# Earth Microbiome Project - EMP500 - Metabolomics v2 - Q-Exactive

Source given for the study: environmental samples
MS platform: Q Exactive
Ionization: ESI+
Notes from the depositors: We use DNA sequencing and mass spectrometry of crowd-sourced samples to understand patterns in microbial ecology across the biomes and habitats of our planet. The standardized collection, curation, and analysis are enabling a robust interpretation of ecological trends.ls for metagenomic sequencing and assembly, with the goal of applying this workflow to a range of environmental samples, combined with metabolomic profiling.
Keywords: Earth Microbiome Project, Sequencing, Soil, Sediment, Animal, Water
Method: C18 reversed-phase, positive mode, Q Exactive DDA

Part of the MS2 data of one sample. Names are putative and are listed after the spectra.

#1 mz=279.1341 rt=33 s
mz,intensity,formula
136.0757,999,C8H10NO+ tyrosine immonium
116.0706,957,C5H10NO2+ (*N1CCCC1C(=O)O)
70.0655,221,C4H8N+ pyrrolinium (proline/pyrrolidine immonium)
279.1338,134,C14H19N2O4+ precursor
119.0491,52,C8H7O+
91.0541,50,C7H7+ benzyl/tropylium
114.0552,45,C5H8NO2+ (*N1CCCC1C(=O)O)
#2 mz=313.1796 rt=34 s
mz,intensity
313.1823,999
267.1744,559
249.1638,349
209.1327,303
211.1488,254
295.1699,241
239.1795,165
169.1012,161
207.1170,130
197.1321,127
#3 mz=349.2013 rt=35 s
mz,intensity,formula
285.1849,999,C19H25O2+ (CH2O2 + H2O lost)
349.2008,451,C20H29O5+ precursor
267.1736,438,C19H23O+ (CH6O4 lost)
303.1948,318,C19H27O3+ (CH2O2 lost)
331.1910,277,C20H27O4+ (H2O lost)
257.1902,204,C18H25O+ (C2H4O4 lost)
227.1427,164,C16H19O+
209.1334,141,
313.1806,131,C20H25O3+ (2 H2O lost)
239.1792,124,C18H23+
#4 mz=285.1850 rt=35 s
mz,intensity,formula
285.1850,999,C19H25O2+ precursor
267.1746,545,C19H23O+ (H2O lost)
211.1480,201,C16H19+ (C3H6O2 lost)
239.1792,173,C18H23+ (CH2O2 lost)
169.1013,167,C13H13+
209.1329,143,C16H17+ (C3H8O2 lost)
171.1172,132,C13H15+
105.0700,124,C8H9+
183.1167,122,C14H15+
227.1427,121,C16H19O+ (C3H6O lost)
#5 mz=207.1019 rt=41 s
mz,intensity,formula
137.0597,999,C8H9O2+ (C4H6O lost)
55.0184,754,C3H3O+
109.0648,735,C7H9O+ (C5H6O2 lost)
111.0444,526,C6H7O2+ (C6H8O lost)
81.0702,374,C6H9+
207.0992,321,C12H15O3+ precursor
153.0910,228,C9H13O2+ (C3H2O lost)
147.0801,218,C10H11O+ (C2H4O2 lost)
79.0545,215,C6H7+
179.0531,187,
#6 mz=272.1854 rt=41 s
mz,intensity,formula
272.1859,999,C14H26NO4+ precursor
254.1754,340,C14H24NO3+ (H2O lost)
114.0911,265,C6H12NO+
128.1068,227,C7H14NO+
70.0655,111,C4H8N+
72.0812,92,C4H10N+
100.0760,76,C5H10NO+
110.0716,72,
86.0969,71,C5H12N+
129.1019,70,
#7 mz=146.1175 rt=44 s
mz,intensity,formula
86.0966,999,C5H12N+ (C2H4O2 lost)
128.0496,549,
118.0653,258,
72.0811,234,C4H10N+ (C3H6O2 lost)
124.0151,194,
146.1177,134,C7H16NO2+ precursor
84.0809,103,C5H10N+ (C2H6O2 lost)
123.9645,102,
122.0191,94,
93.0698,92,C7H9+ (2 H2O + NH3 lost)
#8 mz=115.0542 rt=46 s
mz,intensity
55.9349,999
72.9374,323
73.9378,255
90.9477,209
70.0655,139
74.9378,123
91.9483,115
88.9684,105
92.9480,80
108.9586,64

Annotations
1 (279.1341): Neutral formula C14H18N2O4 ([M+H]+); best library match tyrosyl-proline, SMILES NC(Cc1ccc(O)cc1)C(=O)N1CCCC1C(=O)O.
2 (313.1796): Unknown.
3 (349.2013): The ion is C20H29O5+.
4 (285.1850): Formula only (level 4): ion C19H25O2+; adduct uncertain. Co-elutes with 3, which gives this ion as a fragment: possibly formed in the source.
5 (207.1019): The ion is C12H15O3+. Estimated probability 0.99.
6 (272.1854): Tentative composition C14H26NO4+.
7 (146.1175): The ion is C7H16NO2+. Estimated probability 1.00.
8 (115.0542): Unassigned.
